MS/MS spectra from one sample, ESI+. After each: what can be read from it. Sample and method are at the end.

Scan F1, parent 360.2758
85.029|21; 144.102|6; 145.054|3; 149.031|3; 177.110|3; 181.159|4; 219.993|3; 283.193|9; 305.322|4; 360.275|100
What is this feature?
[M+H]+ of CAR 12:0;O, C19H37NO5 (rule-based lipid annotation). tR 6.1 min.
Annotated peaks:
85.029 C4H5O2+
144.102 C7H14NO2+
181.159 C12H21O+ (C7H17NO4 lost)
360.275 C19H38NO5+ precursor

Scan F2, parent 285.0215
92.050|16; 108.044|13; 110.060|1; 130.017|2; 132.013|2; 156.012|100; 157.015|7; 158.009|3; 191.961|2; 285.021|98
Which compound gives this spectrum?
C10H9ClN4O2S, seen as [M+H]+. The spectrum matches Sulfachloropyridazine, S(=O)(=O)(Nc1ccc(Cl)nn1)c1ccc(N)cc1 (MSI level 2). Could also be Sulfaclozine (Nc1ccc(S(=O)(=O)Nc2cncc(Cl)n2)cc1). tR 4.0 min.
Annotated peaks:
92.050 C6H6N+ (C4H4ClN3O2S lost)
108.044 C6H6NO+ (C4H4ClN3OS lost)
110.060 C6H8NO+ (C4H2ClN3OS lost)
130.017 C4H5ClN3+ (C6H5NO2S lost)
156.012 C6H6NO2S+ (C4H4ClN3 lost)
285.021 C10H10ClN4O2S+ precursor

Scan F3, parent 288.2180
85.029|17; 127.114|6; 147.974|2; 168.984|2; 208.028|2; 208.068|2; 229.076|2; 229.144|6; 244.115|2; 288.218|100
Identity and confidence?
Composition C15H30NO4+; not identified further. Likely class: Fatty Acyls. tR 5.2 min.
Annotated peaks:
85.029 C4H5O2+
229.144 C12H21O4+ (C3H9N lost)
288.218 C15H30NO4+ precursor

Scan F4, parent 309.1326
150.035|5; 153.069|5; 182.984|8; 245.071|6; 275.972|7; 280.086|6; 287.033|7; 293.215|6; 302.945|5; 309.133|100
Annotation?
No confident match or formula. tR 6.3 min.

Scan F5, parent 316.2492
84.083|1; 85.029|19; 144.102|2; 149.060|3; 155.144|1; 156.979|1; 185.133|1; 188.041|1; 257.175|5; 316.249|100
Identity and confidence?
[M+H]+ of CAR 10:0, C17H33NO4 (rule-based lipid annotation). tR 6.1 min.
Annotated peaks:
85.029 C4H5O2+
144.102 C7H14NO2+ (C10H20O2 lost)
149.060 C9H9O2+ (C8H25NO2 lost)
155.144 C10H19O+ (C7H15NO3 lost)
257.175 C14H25O4+ (C3H9N lost)
316.249 C17H34NO4+ precursor

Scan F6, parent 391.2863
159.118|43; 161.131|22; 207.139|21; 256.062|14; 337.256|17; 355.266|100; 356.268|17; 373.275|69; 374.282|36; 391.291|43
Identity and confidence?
Composition C24H39O4+; not identified further. tR 6.2 min.
Annotated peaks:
159.118 C12H15+
207.139 C13H19O2+ (C11H20O2 lost)
337.256 C24H33O+ (3 H2O lost)
355.266 C24H35O2+ (2 H2O lost)
373.275 C24H37O3+ (H2O lost)
374.282 C24H38O3+•

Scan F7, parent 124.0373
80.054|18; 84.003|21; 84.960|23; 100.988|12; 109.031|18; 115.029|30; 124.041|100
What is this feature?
Unknown. tR 5.3 min.

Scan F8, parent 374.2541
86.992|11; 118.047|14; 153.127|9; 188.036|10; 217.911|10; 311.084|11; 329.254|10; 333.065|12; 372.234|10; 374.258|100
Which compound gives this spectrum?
No annotation. tR 4.8 min.

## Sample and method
Organism: Mus musculus
Instrument: maXis
Material: placenta
Treatment: saline, no Streptococcus
Project: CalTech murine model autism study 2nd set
